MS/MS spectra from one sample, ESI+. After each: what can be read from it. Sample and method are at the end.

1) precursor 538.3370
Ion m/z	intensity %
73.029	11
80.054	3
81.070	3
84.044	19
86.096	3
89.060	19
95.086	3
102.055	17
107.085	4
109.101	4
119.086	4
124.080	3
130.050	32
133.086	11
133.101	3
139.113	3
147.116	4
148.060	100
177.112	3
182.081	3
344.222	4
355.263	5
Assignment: Likely formula C29H47NO8 ([M+H]+, ion C29H48NO8+). Likely class: Steroids and steroid derivatives. Confidence 0.94. RT 269 s.
Annotated peaks: m/z 355.263 C24H35O2+ | m/z 148.060 C5H10NO4+ | m/z 130.050 C5H8NO3+ | m/z 119.086 C9H11+ | m/z 109.101 C8H13+ | m/z 102.055 C4H8NO2+ | m/z 84.044 C4H6NO+ | m/z 73.029 C3H5O2+

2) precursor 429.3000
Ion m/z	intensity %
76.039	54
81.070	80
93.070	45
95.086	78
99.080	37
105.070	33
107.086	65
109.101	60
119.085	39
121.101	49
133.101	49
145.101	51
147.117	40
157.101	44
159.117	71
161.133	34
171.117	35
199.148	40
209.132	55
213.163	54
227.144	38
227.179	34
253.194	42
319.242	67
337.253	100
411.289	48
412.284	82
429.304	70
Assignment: Composition C27H41O4+; not identified further. Likely class: Steroids and steroid derivatives. Confidence 0.93. RT 270 s.
Annotated peaks: m/z 429.304 C27H41O4+ (precursor) | m/z 411.289 C27H39O3+ | m/z 337.253 C24H33O+ | m/z 319.242 C24H31+ | m/z 253.194 C19H25+ | m/z 227.179 C17H23+ | m/z 227.144 C16H19O+ | m/z 213.163 C16H21+ | m/z 209.132 C16H17+ | m/z 199.148 C15H19+ | m/z 171.117 C13H15+ | m/z 161.133 C12H17+ | m/z 159.117 C12H15+ | m/z 157.101 C12H13+ | m/z 147.117 C11H15+ | m/z 145.101 C11H13+ | m/z 133.101 C10H13+ | m/z 121.101 C9H13+ | m/z 119.085 C9H11+ | m/z 109.101 C8H13+ | m/z 107.086 C8H11+ | m/z 105.070 C8H9+ | m/z 99.080 C6H11O+ | m/z 95.086 C7H11+ | m/z 93.070 C7H9+ | m/z 81.070 C6H9+

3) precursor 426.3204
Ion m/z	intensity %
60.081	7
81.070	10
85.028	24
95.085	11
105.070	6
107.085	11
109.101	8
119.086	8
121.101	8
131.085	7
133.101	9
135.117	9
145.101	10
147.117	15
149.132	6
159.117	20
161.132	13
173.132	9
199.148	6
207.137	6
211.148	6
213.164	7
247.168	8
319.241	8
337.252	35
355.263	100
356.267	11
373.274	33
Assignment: Composition C24H44NO5+; not identified further. Confidence 1.00. RT 272 s.
Annotated peaks: m/z 373.274 C24H37O3+ | m/z 355.263 C24H35O2+ | m/z 337.252 C24H33O+ | m/z 213.164 C16H21+ | m/z 211.148 C16H19+ | m/z 207.137 C13H19O2+ | m/z 199.148 C15H19+ | m/z 173.132 C13H17+ | m/z 161.132 C12H17+ | m/z 159.117 C12H15+ | m/z 149.132 C11H17+ | m/z 147.117 C11H15+ | m/z 145.101 C11H13+ | m/z 135.117 C10H15+ | m/z 133.101 C10H13+ | m/z 131.085 C10H11+ | m/z 121.101 C9H13+ | m/z 119.086 C9H11+ | m/z 109.101 C8H13+ | m/z 107.085 C8H11+ | m/z 105.070 C8H9+ | m/z 95.085 C7H11+ | m/z 85.028 C4H5O2+ | m/z 81.070 C6H9+

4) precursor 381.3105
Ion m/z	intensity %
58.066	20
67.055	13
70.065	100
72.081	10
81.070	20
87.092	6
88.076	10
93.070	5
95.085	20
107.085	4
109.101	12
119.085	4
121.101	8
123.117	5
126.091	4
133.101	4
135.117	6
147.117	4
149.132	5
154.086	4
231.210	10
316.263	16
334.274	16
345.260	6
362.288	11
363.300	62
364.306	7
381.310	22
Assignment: Likely formula C22H40N2O3 ([M+H]+, ion C22H41N2O3+). Confidence 0.79. RT 272 s.
Annotated peaks: m/z 381.310 C22H41N2O3+ (precursor) | m/z 363.300 C22H39N2O2+ | m/z 334.274 C21H36NO2+ | m/z 316.263 C21H34NO+ | m/z 231.210 C17H27+ | m/z 154.086 C8H12NO2+ | m/z 149.132 C11H17+ | m/z 147.117 C11H15+ | m/z 135.117 C10H15+ | m/z 133.101 C10H13+ | m/z 126.091 C7H12NO+ | m/z 123.117 C9H15+ | m/z 121.101 C9H13+ | m/z 119.085 C9H11+ | m/z 109.101 C8H13+ | m/z 107.085 C8H11+ | m/z 95.085 C7H11+ | m/z 93.070 C7H9+ | m/z 88.076 C4H10NO+ | m/z 87.092 C4H11N2+ | m/z 81.070 C6H9+ | m/z 72.081 C4H10N+ | m/z 70.065 C4H8N+ | m/z 67.055 C5H7+ | m/z 58.066 C3H8N+

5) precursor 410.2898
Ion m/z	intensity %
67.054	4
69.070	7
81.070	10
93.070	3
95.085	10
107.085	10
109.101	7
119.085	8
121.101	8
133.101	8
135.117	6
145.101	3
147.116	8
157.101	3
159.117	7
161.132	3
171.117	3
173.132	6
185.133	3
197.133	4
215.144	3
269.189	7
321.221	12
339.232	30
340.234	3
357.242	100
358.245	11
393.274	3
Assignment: Likely formula C23H36O5 ([M+NH4]+, ion C23H40NO5+). Likely class: Steroids and steroid derivatives. Confidence 0.90. RT 273 s.
Annotated peaks: m/z 357.242 C23H33O3+ | m/z 339.232 C23H31O2+ | m/z 321.221 C23H29O+ | m/z 173.132 C13H17+ | m/z 159.117 C12H15+ | m/z 147.116 C11H15+ | m/z 135.117 C10H15+ | m/z 133.101 C10H13+ | m/z 121.101 C9H13+ | m/z 119.085 C9H11+ | m/z 109.101 C8H13+ | m/z 107.085 C8H11+ | m/z 95.085 C7H11+ | m/z 81.070 C6H9+ | m/z 69.070 C5H9+
Possible structures for C23H36O5 [M+NH4]+ (probability): CC(CC(=O)O)C1CCC2C3C(O)CC4CC(=O)CCC4(C)C3CC(O)C12C, p=0.37 | CC12CCC(=O)CC1CC(O)C1C2CC(O)C2(C)C(CCCC(=O)O)CCC12, p=0.07 | CC(CCC(=O)O)C1CCC2C3C(O)CC4CC(O)CCC4(C)C3CC3OC312, p=0.06 | 20,22-dihydrodigoxigenin, CC12CCC(O)CC1CCC1C2CC(O)C2(C)C(C3COC(=O)C3)CCC12O, p=0.04 | not listed, p=0.46

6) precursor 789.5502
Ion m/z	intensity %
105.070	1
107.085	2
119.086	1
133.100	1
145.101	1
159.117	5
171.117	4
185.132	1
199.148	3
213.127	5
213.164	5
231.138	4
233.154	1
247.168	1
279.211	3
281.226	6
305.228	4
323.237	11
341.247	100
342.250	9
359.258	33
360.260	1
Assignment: Composition C46H77O10+; not identified further. Likely class: Steroids and steroid derivatives. Confidence 0.96. RT 275 s.
Annotated peaks: m/z 359.258 C23H35O3+ | m/z 341.247 C23H33O2+ | m/z 323.237 C23H31O+ | m/z 281.226 C21H29+ | m/z 213.164 C16H21+ | m/z 213.127 C15H17O+ | m/z 159.117 C12H15+
Possible structures for C23H38O5 [2M+H]+ (probability): Norcholic acid, CC(CC(=O)O)C1CCC2C3C(O)CC4CC(O)CCC4(C)C3CC(O)C12C, p=0.30 | Noravicholic acid, CC(CC(=O)O)C1C(O)CC2C3C(O)CC4CC(O)CCC4(C)C3CCC21C, p=0.16 | not listed, p=0.54

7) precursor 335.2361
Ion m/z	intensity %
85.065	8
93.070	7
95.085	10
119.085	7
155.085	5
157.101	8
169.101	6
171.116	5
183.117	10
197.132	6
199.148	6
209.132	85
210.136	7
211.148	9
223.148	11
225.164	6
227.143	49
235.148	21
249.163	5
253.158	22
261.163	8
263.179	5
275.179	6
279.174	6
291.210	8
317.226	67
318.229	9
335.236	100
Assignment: Ion formula probably C24H31O+. May be an in-source fragment. Confidence 0.85. RT 276 s.
Annotated peaks: m/z 335.236 C24H31O+ (precursor) | m/z 317.226 C24H29+ | m/z 291.210 C22H27+ | m/z 279.174 C20H23O+ | m/z 275.179 C21H23+ | m/z 263.179 C20H23+ | m/z 261.163 C20H21+ | m/z 253.158 C18H21O+ | m/z 249.163 C19H21+ | m/z 235.148 C18H19+ | m/z 227.143 C16H19O+ | m/z 225.164 C17H21+ | m/z 223.148 C17H19+ | m/z 211.148 C16H19+ | m/z 209.132 C16H17+ | m/z 199.148 C15H19+ | m/z 197.132 C15H17+ | m/z 183.117 C14H15+ | m/z 171.116 C13H15+ | m/z 169.101 C13H13+ | m/z 157.101 C12H13+ | m/z 155.085 C12H11+ | m/z 119.085 C9H11+ | m/z 95.085 C7H11+ | m/z 93.070 C7H9+ | m/z 85.065 C5H9O+

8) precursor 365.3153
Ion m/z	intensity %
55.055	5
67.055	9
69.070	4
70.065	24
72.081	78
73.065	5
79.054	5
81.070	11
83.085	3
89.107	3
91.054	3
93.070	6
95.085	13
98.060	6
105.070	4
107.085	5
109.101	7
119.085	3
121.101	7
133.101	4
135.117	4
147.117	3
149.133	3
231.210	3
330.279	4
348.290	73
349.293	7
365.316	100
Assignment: Composition C22H41N2O2+; not identified further. Confidence 0.99. RT 277 s.
Annotated peaks: m/z 365.316 C22H41N2O2+ (precursor) | m/z 348.290 C22H38NO2+ | m/z 330.279 C22H36NO+ | m/z 231.210 C17H27+ | m/z 135.117 C10H15+ | m/z 133.101 C10H13+ | m/z 121.101 C9H13+ | m/z 119.085 C9H11+ | m/z 109.101 C8H13+ | m/z 107.085 C8H11+ | m/z 105.070 C8H9+ | m/z 98.060 C5H8NO+ | m/z 95.085 C7H11+ | m/z 93.070 C7H9+ | m/z 91.054 C7H7+ | m/z 81.070 C6H9+ | m/z 79.054 C6H7+ | m/z 73.065 C4H9O+ | m/z 72.081 C4H10N+ | m/z 70.065 C4H8N+ | m/z 69.070 C5H9+ | m/z 67.055 C5H7+ | m/z 55.055 C4H7+

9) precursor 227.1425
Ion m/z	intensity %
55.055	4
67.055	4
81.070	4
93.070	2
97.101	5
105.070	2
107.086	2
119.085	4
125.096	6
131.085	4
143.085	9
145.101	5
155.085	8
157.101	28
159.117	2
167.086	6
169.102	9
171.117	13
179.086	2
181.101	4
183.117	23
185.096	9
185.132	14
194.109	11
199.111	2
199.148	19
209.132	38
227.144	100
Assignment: Composition C16H19O+; not identified further. Confidence 1.00. RT 278 s.
Annotated peaks: m/z 227.144 C16H19O+ (precursor) | m/z 209.132 C16H17+ | m/z 199.148 C15H19+ | m/z 199.111 C14H15O+ | m/z 194.109 C15H14+• | m/z 185.132 C14H17+ | m/z 185.096 C13H13O+ | m/z 183.117 C14H15+ | m/z 181.101 C14H13+ | m/z 179.086 C14H11+ | m/z 171.117 C13H15+ | m/z 169.102 C13H13+ | m/z 167.086 C13H11+ | m/z 159.117 C12H15+ | m/z 157.101 C12H13+ | m/z 155.085 C12H11+ | m/z 145.101 C11H13+ | m/z 143.085 C11H11+ | m/z 131.085 C10H11+ | m/z 125.096 C8H13O+ | m/z 119.085 C9H11+ | m/z 107.086 C8H11+ | m/z 105.070 C8H9+ | m/z 97.101 C7H13+ | m/z 93.070 C7H9+ | m/z 81.070 C6H9+ | m/z 67.055 C5H7+ | m/z 55.055 C4H7+

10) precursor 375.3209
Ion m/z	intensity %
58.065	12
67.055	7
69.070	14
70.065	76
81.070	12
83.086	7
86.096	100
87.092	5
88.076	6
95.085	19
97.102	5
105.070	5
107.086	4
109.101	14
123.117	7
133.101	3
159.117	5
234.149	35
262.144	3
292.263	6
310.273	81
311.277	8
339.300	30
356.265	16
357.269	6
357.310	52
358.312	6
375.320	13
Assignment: Composition C20H43N2O4+; not identified further. Confidence 0.94. RT 279 s.
Annotated peaks: m/z 375.320 C20H43N2O4+ (precursor) | m/z 357.310 C20H41N2O3+ | m/z 339.300 C20H39N2O2+ | m/z 310.273 C19H36NO2+ | m/z 292.263 C19H34NO+ | m/z 159.117 C12H15+ | m/z 123.117 C9H15+ | m/z 109.101 C8H13+ | m/z 107.086 C8H11+ | m/z 105.070 C8H9+ | m/z 97.102 C7H13+ | m/z 95.085 C7H11+ | m/z 88.076 C4H10NO+ | m/z 87.092 C4H11N2+ | m/z 86.096 C5H12N+ | m/z 83.086 C6H11+ | m/z 81.070 C6H9+ | m/z 70.065 C4H8N+ | m/z 69.070 C5H9+ | m/z 67.055 C5H7+ | m/z 58.065 C3H8N+

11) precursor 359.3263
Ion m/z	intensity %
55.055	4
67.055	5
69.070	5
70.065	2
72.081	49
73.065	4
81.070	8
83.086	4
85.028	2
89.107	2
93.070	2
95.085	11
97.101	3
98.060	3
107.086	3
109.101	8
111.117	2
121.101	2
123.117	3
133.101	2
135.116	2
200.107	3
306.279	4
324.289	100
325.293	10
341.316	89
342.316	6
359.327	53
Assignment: Likely formula C20H42N2O3 ([M+H]+, ion C20H43N2O3+). Confidence 1.00. RT 279 s.
Annotated peaks: m/z 359.327 C20H43N2O3+ (precursor) | m/z 341.316 C20H41N2O2+ | m/z 324.289 C20H38NO2+ | m/z 306.279 C20H36NO+ | m/z 109.101 C8H13+ | m/z 95.085 C7H11+ | m/z 83.086 C6H11+ | m/z 81.070 C6H9+ | m/z 73.065 C4H9O+ | m/z 72.081 C4H10N+ | m/z 69.070 C5H9+ | m/z 67.055 C5H7+
Possible structures for C20H42N2O3 [M+H]+ (probability): NCCCCNC(=O)CCCCCCCCC(O)CCCCCCO (in silico), p=0.09 | NCCCCNC(=O)CCCCCCCC(O)CCCCCCCO (in silico), p=0.07 | not listed, p=0.84

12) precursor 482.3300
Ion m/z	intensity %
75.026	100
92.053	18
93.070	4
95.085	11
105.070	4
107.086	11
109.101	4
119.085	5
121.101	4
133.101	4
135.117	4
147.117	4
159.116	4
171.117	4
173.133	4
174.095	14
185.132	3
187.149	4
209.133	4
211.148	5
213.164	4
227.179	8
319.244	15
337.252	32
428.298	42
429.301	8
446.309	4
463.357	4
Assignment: Likely formula C27H47NO4S ([M+H]+, ion C27H48NO4S+). Likely class: Steroids and steroid derivatives. Confidence 0.96. RT 285 s.
Annotated peaks: m/z 446.309 C27H44NO2S+ | m/z 428.298 C27H42NOS+ | m/z 337.252 C24H33O+ | m/z 227.179 C17H23+ | m/z 213.164 C16H21+ | m/z 211.148 C16H19+ | m/z 209.133 C16H17+ | m/z 187.149 C14H19+ | m/z 174.095 C8H16NOS+ | m/z 171.117 C13H15+ | m/z 159.116 C12H15+ | m/z 147.117 C11H15+ | m/z 133.101 C10H13+ | m/z 119.085 C9H11+ | m/z 109.101 C8H13+ | m/z 107.086 C8H11+ | m/z 105.070 C8H9+ | m/z 95.085 C7H11+ | m/z 92.053 C3H10NS+ | m/z 75.026 C3H7S+
Possible structures for C27H47NO4S [M+H]+ (probability): CSCCNC(=O)CCC(C)C1CCC2C3C(O)CC4CC(O)CCC4(C)C3CC(O)C12C, p=0.45 | CSCCNC(=O)CCC(C)C1CCC2C3C(O)C(O)C4CC(O)CCC4(C)C3CCC12C, p=0.14 | CSCCNC(=O)CCC(C)C1C(O)CC2C3C(O)CC4CC(O)CCC4(C)C3CCC21C (in silico), p=0.03 | not listed, p=0.38

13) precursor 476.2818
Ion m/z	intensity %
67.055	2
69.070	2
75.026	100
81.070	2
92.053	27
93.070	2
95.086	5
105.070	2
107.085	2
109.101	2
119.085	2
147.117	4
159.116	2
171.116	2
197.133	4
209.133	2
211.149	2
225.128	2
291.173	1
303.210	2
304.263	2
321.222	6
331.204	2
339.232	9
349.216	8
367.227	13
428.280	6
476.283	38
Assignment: Likely formula C27H41NO4S ([M+H]+, ion C27H42NO4S+). Likely class: Steroids and steroid derivatives. Confidence 0.91. RT 285 s.
Annotated peaks: m/z 476.283 C27H42NO4S+ (precursor) | m/z 428.280 C26H38NO4+ | m/z 367.227 C24H31O3+ | m/z 349.216 C24H29O2+ | m/z 339.232 C23H31O2+ | m/z 321.222 C23H29O+ | m/z 197.133 C15H17+ | m/z 147.117 C11H15+ | m/z 95.086 C7H11+ | m/z 92.053 C3H10NS+ | m/z 75.026 C3H7S+
Possible structures for C27H41NO4S [M+H]+ (probability): CSCCNC(=O)CCC(C)C1CCC2C3CC(=O)C4CC(=O)CCC4(C)C3CC(=O)C12C (in silico), p=0.17 | CSCCNC(=O)CCC(C)C1CCC2C3C(=O)CC4CC(=O)CCC4(C)C3CC(=O)C12C (in silico), p=0.06 | not listed, p=0.77

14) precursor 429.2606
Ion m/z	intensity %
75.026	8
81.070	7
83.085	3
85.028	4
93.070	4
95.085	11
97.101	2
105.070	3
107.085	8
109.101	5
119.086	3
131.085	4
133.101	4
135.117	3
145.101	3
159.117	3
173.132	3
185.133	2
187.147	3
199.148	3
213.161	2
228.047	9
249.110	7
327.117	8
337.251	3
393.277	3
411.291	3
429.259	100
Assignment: Likely formula C24H38O5 ([M+Na]+, ion C24H38NaO5+). Confidence 0.91. RT 287 s.
Annotated peaks: m/z 429.259 C24H38NaO5+ (precursor) | m/z 249.110 C12H18NaO4+ | m/z 199.148 C15H19+ | m/z 185.133 C14H17+ | m/z 173.132 C13H17+ | m/z 159.117 C12H15+ | m/z 145.101 C11H13+ | m/z 135.117 C10H15+ | m/z 133.101 C10H13+ | m/z 131.085 C10H11+ | m/z 119.086 C9H11+ | m/z 109.101 C8H13+ | m/z 107.085 C8H11+ | m/z 105.070 C8H9+ | m/z 97.101 C7H13+ | m/z 95.085 C7H11+ | m/z 93.070 C7H9+ | m/z 85.028 C4H5O2+ | m/z 83.085 C6H11+ | m/z 81.070 C6H9+
Possible structures for C24H38O5 [M+Na]+ (probability): 3-Dehydrocholic acid, CC(CCC(=O)O)C1CCC2C3C(O)CC4CC(=O)CCC4(C)C3CC(O)C12C, p=0.24 | not listed, p=0.76

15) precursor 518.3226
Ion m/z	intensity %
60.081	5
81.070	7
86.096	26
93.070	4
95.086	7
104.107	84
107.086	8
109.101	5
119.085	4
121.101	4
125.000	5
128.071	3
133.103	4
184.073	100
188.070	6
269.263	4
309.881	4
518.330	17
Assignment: Fragments are those of a lysophosphatidylcholine. Mass fits LPC 18:3, C26H48NO7P, as [M+H]+. Double-bond position and branching are not determined. RT 287 s.
Annotated peaks: m/z 188.070 C11H10NO2+ | m/z 184.073 C5H15NO4P+ | m/z 125.000 C2H6O4P+ | m/z 119.085 C9H11+ | m/z 109.101 C8H13+ | m/z 107.086 C8H11+ | m/z 104.107 C5H14NO+ | m/z 95.086 C7H11+ | m/z 93.070 C7H9+ | m/z 86.096 C5H12N+ | m/z 81.070 C6H9+ | m/z 60.081 C3H10N+

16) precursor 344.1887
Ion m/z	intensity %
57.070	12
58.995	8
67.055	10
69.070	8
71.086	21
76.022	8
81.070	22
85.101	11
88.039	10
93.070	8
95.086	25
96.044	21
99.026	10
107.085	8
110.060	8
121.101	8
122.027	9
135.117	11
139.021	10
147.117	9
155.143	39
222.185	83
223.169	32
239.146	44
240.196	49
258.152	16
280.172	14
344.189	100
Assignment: Likely formula C17H29NO4S ([M+H]+, ion C17H30NO4S+). Likely class: Carboxylic acids and derivatives. Confidence 0.77. RT 288 s.
Annotated peaks: m/z 344.189 C17H30NO4S+ (precursor) | m/z 280.172 C16H26NOS+ | m/z 258.152 C13H24NO2S+ | m/z 240.196 C14H26NO2+ | m/z 239.146 C14H23OS+ | m/z 223.169 C14H23O2+ | m/z 222.185 C14H24NO+ | m/z 155.143 C10H19O+ | m/z 147.117 C11H15+ | m/z 139.021 C7H7OS+ | m/z 135.117 C10H15+ | m/z 122.027 C3H8NO2S+ | m/z 121.101 C9H13+ | m/z 110.060 C6H8NO+ | m/z 107.085 C8H11+ | m/z 99.026 C5H7S+ | m/z 96.044 C5H6NO+ | m/z 95.086 C7H11+ | m/z 93.070 C7H9+ | m/z 88.039 C3H6NO2+ | m/z 85.101 C6H13+ | m/z 81.070 C6H9+ | m/z 76.022 C2H6NS+ | m/z 71.086 C5H11+ | m/z 69.070 C5H9+ | m/z 67.055 C5H7+ | m/z 58.995 C2H3S+ | m/z 57.070 C4H9+

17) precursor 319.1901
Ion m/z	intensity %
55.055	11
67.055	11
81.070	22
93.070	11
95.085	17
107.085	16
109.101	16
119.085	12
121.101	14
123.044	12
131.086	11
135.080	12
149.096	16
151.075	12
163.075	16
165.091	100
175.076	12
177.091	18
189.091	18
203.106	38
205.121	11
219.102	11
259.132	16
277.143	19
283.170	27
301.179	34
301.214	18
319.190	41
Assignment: Composition C19H27O4+; not identified further. Confidence 1.00. RT 288 s.
Annotated peaks: m/z 319.190 C19H27O4+ (precursor) | m/z 301.179 C19H25O3+ | m/z 283.170 C19H23O2+ | m/z 277.143 C16H21O4+ | m/z 259.132 C16H19O3+ | m/z 219.102 C13H15O3+ | m/z 205.121 C13H17O2+ | m/z 203.106 C13H15O2+ | m/z 189.091 C12H13O2+ | m/z 177.091 C11H13O2+ | m/z 175.076 C11H11O2+ | m/z 165.091 C10H13O2+ | m/z 163.075 C10H11O2+ | m/z 151.075 C9H11O2+ | m/z 149.096 C10H13O+ | m/z 135.080 C9H11O+ | m/z 131.086 C10H11+ | m/z 123.044 C7H7O2+ | m/z 121.101 C9H13+ | m/z 119.085 C9H11+ | m/z 109.101 C8H13+ | m/z 107.085 C8H11+ | m/z 95.085 C7H11+ | m/z 93.070 C7H9+ | m/z 81.070 C6H9+ | m/z 67.055 C5H7+ | m/z 55.055 C4H7+

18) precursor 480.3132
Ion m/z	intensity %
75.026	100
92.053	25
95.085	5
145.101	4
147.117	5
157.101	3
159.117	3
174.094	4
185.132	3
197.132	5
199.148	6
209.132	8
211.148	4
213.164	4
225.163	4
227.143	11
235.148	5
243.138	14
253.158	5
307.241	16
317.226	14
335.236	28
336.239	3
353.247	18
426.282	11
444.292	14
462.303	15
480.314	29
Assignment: Level 3: related to the [M+H]+ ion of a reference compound, CSCCNC1CCC2(C)C(C1)CC(O)C1C2CC(O)C2(C)C(C(C)CCC(=O)O)CCC12, with -H2 (-2.0157 Da). (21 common, 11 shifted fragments) That gives C27H45NO4S ([M+H]+). The formula is firmer than the structure. RT 290 s.
Annotated peaks: m/z 480.314 C27H46NO4S+ (precursor) | m/z 462.303 C27H44NO3S+ | m/z 444.292 C27H42NO2S+ | m/z 353.247 C24H33O2+ | m/z 335.236 C24H31O+ | m/z 317.226 C24H29+ | m/z 243.138 C16H19O2+ | m/z 227.143 C16H19O+ | m/z 225.163 C17H21+ | m/z 213.164 C16H21+ | m/z 211.148 C16H19+ | m/z 209.132 C16H17+ | m/z 199.148 C15H19+ | m/z 197.132 C15H17+ | m/z 185.132 C14H17+ | m/z 159.117 C12H15+ | m/z 157.101 C12H13+ | m/z 147.117 C11H15+ | m/z 145.101 C11H13+ | m/z 95.085 C7H11+ | m/z 92.053 C3H10NS+ | m/z 75.026 C3H7S+

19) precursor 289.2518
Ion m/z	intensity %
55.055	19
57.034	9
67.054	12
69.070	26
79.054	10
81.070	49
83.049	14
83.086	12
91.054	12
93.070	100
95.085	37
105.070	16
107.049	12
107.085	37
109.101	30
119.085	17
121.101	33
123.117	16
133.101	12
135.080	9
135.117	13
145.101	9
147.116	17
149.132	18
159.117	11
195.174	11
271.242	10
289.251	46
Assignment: Composition C20H33O+; not identified further. Likely class: Prenol lipids. Confidence 1.00. RT 291 s.
Annotated peaks: m/z 289.251 C20H33O+ (precursor) | m/z 271.242 C20H31+ | m/z 195.174 C13H23O+ | m/z 159.117 C12H15+ | m/z 149.132 C11H17+ | m/z 147.116 C11H15+ | m/z 145.101 C11H13+ | m/z 135.117 C10H15+ | m/z 135.080 C9H11O+ | m/z 133.101 C10H13+ | m/z 123.117 C9H15+ | m/z 121.101 C9H13+ | m/z 119.085 C9H11+ | m/z 109.101 C8H13+ | m/z 107.085 C8H11+ | m/z 107.049 C7H7O+ | m/z 105.070 C8H9+ | m/z 95.085 C7H11+ | m/z 93.070 C7H9+ | m/z 91.054 C7H7+ | m/z 83.086 C6H11+ | m/z 83.049 C5H7O+ | m/z 81.070 C6H9+ | m/z 79.054 C6H7+ | m/z 69.070 C5H9+ | m/z 67.054 C5H7+ | m/z 57.034 C3H5O+ | m/z 55.055 C4H7+

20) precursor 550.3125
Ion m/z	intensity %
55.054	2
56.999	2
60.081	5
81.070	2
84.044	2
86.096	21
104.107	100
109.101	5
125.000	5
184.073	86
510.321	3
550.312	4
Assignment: Composition C26H49NO9P+; not identified further. Likely class: Glycerophospholipids. Confidence 0.93. RT 291 s.
Annotated peaks: m/z 550.312 C26H49NO9P+ (precursor) | m/z 184.073 C5H15NO4P+ | m/z 125.000 C2H6O4P+ | m/z 109.101 C8H13+ | m/z 104.107 C5H14NO+ | m/z 86.096 C5H12N+ | m/z 60.081 C3H10N+

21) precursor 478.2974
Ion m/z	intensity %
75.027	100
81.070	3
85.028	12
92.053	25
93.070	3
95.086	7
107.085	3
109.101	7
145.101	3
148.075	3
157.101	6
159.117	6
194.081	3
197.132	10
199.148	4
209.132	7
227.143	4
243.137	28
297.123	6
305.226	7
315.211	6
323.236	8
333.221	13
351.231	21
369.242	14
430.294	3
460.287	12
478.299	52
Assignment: Likely formula C27H43NO4S ([M+H]+, ion C27H44NO4S+). Likely class: Steroids and steroid derivatives. Confidence 0.90. RT 293 s.
Annotated peaks: m/z 478.299 C27H44NO4S+ (precursor) | m/z 460.287 C27H42NO3S+ | m/z 369.242 C24H33O3+ | m/z 351.231 C24H31O2+ | m/z 333.221 C24H29O+ | m/z 323.236 C23H31O+ | m/z 315.211 C24H27+ | m/z 243.137 C16H19O2+ | m/z 209.132 C16H17+ | m/z 197.132 C15H17+ | m/z 159.117 C12H15+ | m/z 157.101 C12H13+ | m/z 109.101 C8H13+ | m/z 95.086 C7H11+ | m/z 92.053 C3H10NS+ | m/z 85.028 C4H5O2+ | m/z 75.027 C3H7S+
Possible structures for C27H43NO4S [M+H]+ (probability): CSCCNC(=O)CCC(C)C1CCC2C3C(=O)CC4CC(O)CCC4(C)C3CC(=O)C12C (in silico), p=0.14 | not listed, p=0.86

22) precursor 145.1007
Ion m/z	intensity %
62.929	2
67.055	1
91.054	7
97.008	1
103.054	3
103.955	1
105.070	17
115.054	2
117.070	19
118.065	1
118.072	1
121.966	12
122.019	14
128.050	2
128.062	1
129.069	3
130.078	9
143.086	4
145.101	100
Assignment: Composition C11H13+; not identified further. Confidence 1.00. RT 295 s.
Annotated peaks: m/z 145.101 C11H13+ (precursor) | m/z 130.078 C10H10+• | m/z 129.069 C10H9+ | m/z 117.070 C9H9+ | m/z 115.054 C9H7+ | m/z 105.070 C8H9+ | m/z 103.054 C8H7+ | m/z 91.054 C7H7+
Possible structures for C11H14O [M+H-H2O]+ (probability): 4-methyl-1,2,3,4-tetrahydronaphthalen-1-ol, CC1CCC(O)c2ccccc21, p=0.04 | 1-methyl-3,4-dihydro-2H-naphthalen-1-ol, CC1(O)CCCc2ccccc21, p=0.04 | 2,2-dimethyl-1,3-dihydroinden-1-ol, CC1(C)Cc2ccccc2C1O, p=0.03 | not listed, p=0.89

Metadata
Organism or sample type: Homo sapiens
Mass spectrometer: Q Exactive
Preparation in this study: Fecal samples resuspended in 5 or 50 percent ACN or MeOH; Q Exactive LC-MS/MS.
Material: feces
Extract: 50% methanol
Title: Fecal characterization test dataset
Repository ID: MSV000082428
